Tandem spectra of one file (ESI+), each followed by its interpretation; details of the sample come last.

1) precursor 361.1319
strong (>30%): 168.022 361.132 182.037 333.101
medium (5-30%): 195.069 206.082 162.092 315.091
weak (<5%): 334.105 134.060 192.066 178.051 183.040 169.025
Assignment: Likely formula C19H21ClN2O3 ([M+H]+, ion C19H22ClN2O3+). Likely class: Benzene and substituted derivatives. (p = 0.93). RT 24.3 min.
Fragment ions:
  134.060: C8H8NO+
  162.092: C10H12NO+
  168.022: C8H7ClNO+
  178.051: C9H8NO3+
  182.037: C9H9ClNO+
  192.066: C10H10NO3+
  195.069: C10H12ClN2+
  206.082: C11H12NO3+
  315.091: C17H16ClN2O2+ loss of C2H6O
  333.101: C17H18ClN2O3+ loss of C2H4
  361.132: precursor
Possible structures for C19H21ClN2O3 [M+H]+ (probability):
  16% CCOC(=O)c1ccc(N(C)C(=O)c2ccc(N(C)C)c(Cl)c2)cc1 (in silico)
  84% something else

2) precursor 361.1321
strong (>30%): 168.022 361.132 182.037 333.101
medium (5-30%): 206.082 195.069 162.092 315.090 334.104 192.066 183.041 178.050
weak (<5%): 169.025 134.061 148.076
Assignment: Likely formula C19H21ClN2O3 ([M+H]+, ion C19H22ClN2O3+). Likely class: Benzene and substituted derivatives. (p = 0.93). RT 24.6 min.
Fragment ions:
  134.061: C8H8NO+
  162.092: C10H12NO+
  168.022: C8H7ClNO+
  178.050: C9H8NO3+
  182.037: C9H9ClNO+
  192.066: C10H10NO3+
  195.069: C10H12ClN2+
  206.082: C11H12NO3+
  333.101: C17H18ClN2O3+ loss of C2H4
  361.132: precursor
Possible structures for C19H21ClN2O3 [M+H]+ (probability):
  16% CCOC(=O)c1ccc(N(C)C(=O)c2ccc(N(C)C)c(Cl)c2)cc1 (in silico)
  84% something else

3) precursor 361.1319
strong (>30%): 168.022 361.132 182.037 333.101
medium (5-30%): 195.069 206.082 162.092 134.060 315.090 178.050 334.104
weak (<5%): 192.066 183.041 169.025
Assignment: Likely formula C19H21ClN2O3 ([M+H]+, ion C19H22ClN2O3+). Likely class: Benzene and substituted derivatives. (p = 0.93). RT 24.4 min.
Fragment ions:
  134.060: C8H8NO+
  162.092: C10H12NO+
  168.022: C8H7ClNO+
  178.050: C9H8NO3+
  182.037: C9H9ClNO+
  195.069: C10H12ClN2+
  206.082: C11H12NO3+
  315.090: C17H16ClN2O2+ loss of C2H6O
  333.101: C17H18ClN2O3+ loss of C2H4
  361.132: precursor
Possible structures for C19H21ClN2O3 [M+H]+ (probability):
  16% CCOC(=O)c1ccc(N(C)C(=O)c2ccc(N(C)C)c(Cl)c2)cc1 (in silico)
  84% something else

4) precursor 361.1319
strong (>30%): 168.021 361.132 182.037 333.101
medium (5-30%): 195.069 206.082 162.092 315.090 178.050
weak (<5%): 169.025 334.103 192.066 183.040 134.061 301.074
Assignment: Likely formula C19H21ClN2O3 ([M+H]+, ion C19H22ClN2O3+). Likely class: Benzene and substituted derivatives. (p = 0.93). RT 24.5 min.
Fragment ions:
  162.092: C10H12NO+
  168.021: C8H7ClNO+
  178.050: C9H8NO3+
  182.037: C9H9ClNO+
  192.066: C10H10NO3+
  195.069: C10H12ClN2+
  206.082: C11H12NO3+
  315.090: C17H16ClN2O2+ loss of C2H6O
  333.101: C17H18ClN2O3+ loss of C2H4
  361.132: precursor
Possible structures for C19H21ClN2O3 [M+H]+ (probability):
  16% CCOC(=O)c1ccc(N(C)C(=O)c2ccc(N(C)C)c(Cl)c2)cc1 (in silico)
  84% something else

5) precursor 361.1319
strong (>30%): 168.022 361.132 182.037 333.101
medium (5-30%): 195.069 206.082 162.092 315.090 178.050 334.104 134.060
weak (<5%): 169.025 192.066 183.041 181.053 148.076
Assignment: Likely formula C19H21ClN2O3 ([M+H]+, ion C19H22ClN2O3+). Likely class: Benzene and substituted derivatives. (p = 0.93). RT 24.4 min.
Fragment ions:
  134.060: C8H8NO+
  162.092: C10H12NO+
  168.022: C8H7ClNO+
  178.050: C9H8NO3+
  182.037: C9H9ClNO+
  195.069: C10H12ClN2+
  206.082: C11H12NO3+
  315.090: C17H16ClN2O2+ loss of C2H6O
  333.101: C17H18ClN2O3+ loss of C2H4
  361.132: precursor
Possible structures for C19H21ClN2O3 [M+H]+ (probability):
  16% CCOC(=O)c1ccc(N(C)C(=O)c2ccc(N(C)C)c(Cl)c2)cc1 (in silico)
  84% something else

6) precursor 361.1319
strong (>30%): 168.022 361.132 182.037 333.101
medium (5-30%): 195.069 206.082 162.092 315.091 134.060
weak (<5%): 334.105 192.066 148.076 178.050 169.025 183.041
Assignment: Likely formula C19H21ClN2O3 ([M+H]+, ion C19H22ClN2O3+). Likely class: Benzene and substituted derivatives. (p = 0.93). RT 24.4 min.
Fragment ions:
  134.060: C8H8NO+
  148.076: C9H10NO+
  162.092: C10H12NO+
  168.022: C8H7ClNO+
  182.037: C9H9ClNO+
  192.066: C10H10NO3+
  195.069: C10H12ClN2+
  206.082: C11H12NO3+
  315.091: C17H16ClN2O2+ loss of C2H6O
  333.101: C17H18ClN2O3+ loss of C2H4
  361.132: precursor
Possible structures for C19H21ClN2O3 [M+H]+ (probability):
  16% CCOC(=O)c1ccc(N(C)C(=O)c2ccc(N(C)C)c(Cl)c2)cc1 (in silico)
  84% something else

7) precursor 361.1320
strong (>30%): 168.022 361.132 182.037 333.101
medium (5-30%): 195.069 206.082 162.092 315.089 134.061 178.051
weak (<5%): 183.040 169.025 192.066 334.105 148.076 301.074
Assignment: Likely formula C19H21ClN2O3 ([M+H]+, ion C19H22ClN2O3+). Likely class: Benzene and substituted derivatives. (p = 0.93). RT 24.4 min.
Fragment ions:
  134.061: C8H8NO+
  162.092: C10H12NO+
  168.022: C8H7ClNO+
  178.051: C9H8NO3+
  182.037: C9H9ClNO+
  195.069: C10H12ClN2+
  206.082: C11H12NO3+
  333.101: C17H18ClN2O3+ loss of C2H4
  361.132: precursor
Possible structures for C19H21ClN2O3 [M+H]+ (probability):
  16% CCOC(=O)c1ccc(N(C)C(=O)c2ccc(N(C)C)c(Cl)c2)cc1 (in silico)
  84% something else

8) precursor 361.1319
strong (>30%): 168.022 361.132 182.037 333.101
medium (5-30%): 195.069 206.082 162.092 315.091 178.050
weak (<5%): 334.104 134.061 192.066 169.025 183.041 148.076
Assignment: Likely formula C19H21ClN2O3 ([M+H]+, ion C19H22ClN2O3+). Likely class: Benzene and substituted derivatives. (p = 0.93). RT 24.5 min.
Fragment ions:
  134.061: C8H8NO+
  162.092: C10H12NO+
  168.022: C8H7ClNO+
  178.050: C9H8NO3+
  182.037: C9H9ClNO+
  192.066: C10H10NO3+
  195.069: C10H12ClN2+
  206.082: C11H12NO3+
  315.091: C17H16ClN2O2+ loss of C2H6O
  333.101: C17H18ClN2O3+ loss of C2H4
  361.132: precursor
Possible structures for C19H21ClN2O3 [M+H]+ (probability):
  16% CCOC(=O)c1ccc(N(C)C(=O)c2ccc(N(C)C)c(Cl)c2)cc1 (in silico)
  84% something else

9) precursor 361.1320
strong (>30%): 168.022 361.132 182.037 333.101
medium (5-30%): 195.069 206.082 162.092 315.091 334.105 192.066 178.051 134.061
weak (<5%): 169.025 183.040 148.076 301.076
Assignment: Likely formula C19H21ClN2O3 ([M+H]+, ion C19H22ClN2O3+). Likely class: Benzene and substituted derivatives. (p = 0.93). RT 24.4 min.
Fragment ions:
  134.061: C8H8NO+
  162.092: C10H12NO+
  168.022: C8H7ClNO+
  178.051: C9H8NO3+
  182.037: C9H9ClNO+
  192.066: C10H10NO3+
  195.069: C10H12ClN2+
  206.082: C11H12NO3+
  315.091: C17H16ClN2O2+ loss of C2H6O
  333.101: C17H18ClN2O3+ loss of C2H4
  361.132: precursor
Possible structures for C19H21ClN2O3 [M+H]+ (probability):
  16% CCOC(=O)c1ccc(N(C)C(=O)c2ccc(N(C)C)c(Cl)c2)cc1 (in silico)
  84% something else

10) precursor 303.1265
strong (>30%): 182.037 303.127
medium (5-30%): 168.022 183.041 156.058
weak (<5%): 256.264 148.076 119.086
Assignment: Likely formula C17H19ClN2O ([M+H]+, ion C17H20ClN2O+). Likely class: Benzene and substituted derivatives. (p = 0.91). RT 24.5 min.
Fragment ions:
  156.058: C8H11ClN+
  168.022: C8H7ClNO+
  182.037: C9H9ClNO+
  303.127: precursor

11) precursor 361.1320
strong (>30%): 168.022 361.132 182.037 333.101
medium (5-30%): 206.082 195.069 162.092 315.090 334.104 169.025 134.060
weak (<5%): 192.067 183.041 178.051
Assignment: Likely formula C19H21ClN2O3 ([M+H]+, ion C19H22ClN2O3+). (p = 0.93). RT 24.6 min.
Fragment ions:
  134.060: C8H8NO+
  162.092: C10H12NO+
  168.022: C8H7ClNO+
  178.051: C9H8NO3+
  182.037: C9H9ClNO+
  192.067: C10H10NO3+
  195.069: C10H12ClN2+
  206.082: C11H12NO3+
  333.101: C17H18ClN2O3+ loss of C2H4
  361.132: precursor
Possible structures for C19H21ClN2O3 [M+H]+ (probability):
  16% CCOC(=O)c1ccc(N(C)C(=O)c2ccc(N(C)C)c(Cl)c2)cc1 (in silico)
  84% something else

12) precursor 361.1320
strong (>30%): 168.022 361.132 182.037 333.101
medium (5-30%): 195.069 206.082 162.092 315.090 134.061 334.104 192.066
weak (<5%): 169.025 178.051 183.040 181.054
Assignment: Likely formula C19H21ClN2O3 ([M+H]+, ion C19H22ClN2O3+). Likely class: Benzene and substituted derivatives. (p = 0.93). RT 24.5 min.
Fragment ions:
  134.061: C8H8NO+
  162.092: C10H12NO+
  168.022: C8H7ClNO+
  178.051: C9H8NO3+
  182.037: C9H9ClNO+
  192.066: C10H10NO3+
  195.069: C10H12ClN2+
  206.082: C11H12NO3+
  333.101: C17H18ClN2O3+ loss of C2H4
  361.132: precursor
Possible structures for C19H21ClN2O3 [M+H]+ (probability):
  16% CCOC(=O)c1ccc(N(C)C(=O)c2ccc(N(C)C)c(Cl)c2)cc1 (in silico)
  84% something else

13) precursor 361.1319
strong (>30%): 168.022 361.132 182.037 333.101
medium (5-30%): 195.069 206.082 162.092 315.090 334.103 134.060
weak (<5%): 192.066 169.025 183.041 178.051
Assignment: Likely formula C19H21ClN2O3 ([M+H]+, ion C19H22ClN2O3+). Likely class: Benzene and substituted derivatives. (p = 0.93). RT 24.4 min.
Fragment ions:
  134.060: C8H8NO+
  162.092: C10H12NO+
  168.022: C8H7ClNO+
  182.037: C9H9ClNO+
  192.066: C10H10NO3+
  195.069: C10H12ClN2+
  206.082: C11H12NO3+
  315.090: C17H16ClN2O2+ loss of C2H6O
  333.101: C17H18ClN2O3+ loss of C2H4
  361.132: precursor
Possible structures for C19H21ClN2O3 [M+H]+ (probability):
  16% CCOC(=O)c1ccc(N(C)C(=O)c2ccc(N(C)C)c(Cl)c2)cc1 (in silico)
  84% something else

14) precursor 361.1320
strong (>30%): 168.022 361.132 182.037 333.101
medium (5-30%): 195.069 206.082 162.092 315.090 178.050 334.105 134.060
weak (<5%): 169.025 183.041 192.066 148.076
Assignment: Likely formula C19H21ClN2O3 ([M+H]+, ion C19H22ClN2O3+). (p = 0.93). RT 24.5 min.
Fragment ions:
  134.060: C8H8NO+
  162.092: C10H12NO+
  168.022: C8H7ClNO+
  178.050: C9H8NO3+
  182.037: C9H9ClNO+
  195.069: C10H12ClN2+
  206.082: C11H12NO3+
  333.101: C17H18ClN2O3+ loss of C2H4
  361.132: precursor
Possible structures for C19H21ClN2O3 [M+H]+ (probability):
  16% CCOC(=O)c1ccc(N(C)C(=O)c2ccc(N(C)C)c(Cl)c2)cc1 (in silico)
  84% something else

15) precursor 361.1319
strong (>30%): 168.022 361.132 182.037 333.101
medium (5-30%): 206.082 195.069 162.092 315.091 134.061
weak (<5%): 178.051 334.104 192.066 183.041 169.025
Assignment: Likely formula C19H21ClN2O3 ([M+H]+, ion C19H22ClN2O3+). Likely class: Benzene and substituted derivatives. (p = 0.93). RT 24.4 min.
Fragment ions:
  134.061: C8H8NO+
  162.092: C10H12NO+
  168.022: C8H7ClNO+
  178.051: C9H8NO3+
  182.037: C9H9ClNO+
  192.066: C10H10NO3+
  195.069: C10H12ClN2+
  206.082: C11H12NO3+
  315.091: C17H16ClN2O2+ loss of C2H6O
  333.101: C17H18ClN2O3+ loss of C2H4
  361.132: precursor
Possible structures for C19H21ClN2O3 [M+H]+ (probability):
  16% CCOC(=O)c1ccc(N(C)C(=O)c2ccc(N(C)C)c(Cl)c2)cc1 (in silico)
  84% something else

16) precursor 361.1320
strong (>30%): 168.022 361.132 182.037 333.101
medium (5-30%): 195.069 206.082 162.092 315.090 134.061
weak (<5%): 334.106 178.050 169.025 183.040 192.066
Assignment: Likely formula C19H21ClN2O3 ([M+H]+, ion C19H22ClN2O3+). Likely class: Benzene and substituted derivatives. (p = 0.93). RT 24.4 min.
Fragment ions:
  134.061: C8H8NO+
  162.092: C10H12NO+
  168.022: C8H7ClNO+
  182.037: C9H9ClNO+
  195.069: C10H12ClN2+
  206.082: C11H12NO3+
  315.090: C17H16ClN2O2+ loss of C2H6O
  333.101: C17H18ClN2O3+ loss of C2H4
  361.132: precursor
Possible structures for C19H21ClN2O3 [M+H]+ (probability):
  16% CCOC(=O)c1ccc(N(C)C(=O)c2ccc(N(C)C)c(Cl)c2)cc1 (in silico)
  84% something else

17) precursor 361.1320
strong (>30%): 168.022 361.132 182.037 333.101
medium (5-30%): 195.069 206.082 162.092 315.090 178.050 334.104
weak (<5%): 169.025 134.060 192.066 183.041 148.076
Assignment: Likely formula C19H21ClN2O3 ([M+H]+, ion C19H22ClN2O3+). Likely class: Benzene and substituted derivatives. (p = 0.93). RT 24.5 min.
Fragment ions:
  134.060: C8H8NO+
  162.092: C10H12NO+
  168.022: C8H7ClNO+
  178.050: C9H8NO3+
  182.037: C9H9ClNO+
  192.066: C10H10NO3+
  195.069: C10H12ClN2+
  206.082: C11H12NO3+
  315.090: C17H16ClN2O2+ loss of C2H6O
  333.101: C17H18ClN2O3+ loss of C2H4
  361.132: precursor
Possible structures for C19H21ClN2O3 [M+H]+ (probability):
  16% CCOC(=O)c1ccc(N(C)C(=O)c2ccc(N(C)C)c(Cl)c2)cc1 (in silico)
  84% something else

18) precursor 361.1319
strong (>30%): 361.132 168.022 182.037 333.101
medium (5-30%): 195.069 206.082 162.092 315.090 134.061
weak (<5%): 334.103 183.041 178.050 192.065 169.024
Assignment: Likely formula C19H21ClN2O3 ([M+H]+, ion C19H22ClN2O3+). Likely class: Benzene and substituted derivatives. (p = 0.93). RT 24.5 min.
Fragment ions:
  134.061: C8H8NO+
  162.092: C10H12NO+
  168.022: C8H7ClNO+
  178.050: C9H8NO3+
  182.037: C9H9ClNO+
  195.069: C10H12ClN2+
  206.082: C11H12NO3+
  333.101: C17H18ClN2O3+ loss of C2H4
  361.132: precursor
Possible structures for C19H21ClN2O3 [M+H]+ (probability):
  16% CCOC(=O)c1ccc(N(C)C(=O)c2ccc(N(C)C)c(Cl)c2)cc1 (in silico)
  84% something else

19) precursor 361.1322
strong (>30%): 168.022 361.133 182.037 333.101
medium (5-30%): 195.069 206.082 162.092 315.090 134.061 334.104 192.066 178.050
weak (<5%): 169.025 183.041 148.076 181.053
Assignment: Likely formula C19H21ClN2O3 ([M+H]+, ion C19H22ClN2O3+). Likely class: Benzene and substituted derivatives. (p = 0.93). RT 24.5 min.
Fragment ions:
  134.061: C8H8NO+
  162.092: C10H12NO+
  168.022: C8H7ClNO+
  178.050: C9H8NO3+
  182.037: C9H9ClNO+
  192.066: C10H10NO3+
  195.069: C10H12ClN2+
  206.082: C11H12NO3+
  315.090: C17H16ClN2O2+ loss of C2H6O
  333.101: C17H18ClN2O3+ loss of C2H4
  361.133: precursor
Possible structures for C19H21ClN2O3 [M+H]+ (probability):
  16% CCOC(=O)c1ccc(N(C)C(=O)c2ccc(N(C)C)c(Cl)c2)cc1 (in silico)
  84% something else

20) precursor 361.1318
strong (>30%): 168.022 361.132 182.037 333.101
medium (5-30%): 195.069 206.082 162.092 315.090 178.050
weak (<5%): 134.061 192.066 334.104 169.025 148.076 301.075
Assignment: Likely formula C19H21ClN2O3 ([M+H]+, ion C19H22ClN2O3+). (p = 0.93). RT 24.4 min.
Fragment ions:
  134.061: C8H8NO+
  162.092: C10H12NO+
  168.022: C8H7ClNO+
  178.050: C9H8NO3+
  182.037: C9H9ClNO+
  192.066: C10H10NO3+
  195.069: C10H12ClN2+
  206.082: C11H12NO3+
  315.090: C17H16ClN2O2+ loss of C2H6O
  333.101: C17H18ClN2O3+ loss of C2H4
  361.132: precursor
Possible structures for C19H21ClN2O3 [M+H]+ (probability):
  16% CCOC(=O)c1ccc(N(C)C(=O)c2ccc(N(C)C)c(Cl)c2)cc1 (in silico)
  84% something else

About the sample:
Run type: blank
Method: hydroxyl derivatization
Study: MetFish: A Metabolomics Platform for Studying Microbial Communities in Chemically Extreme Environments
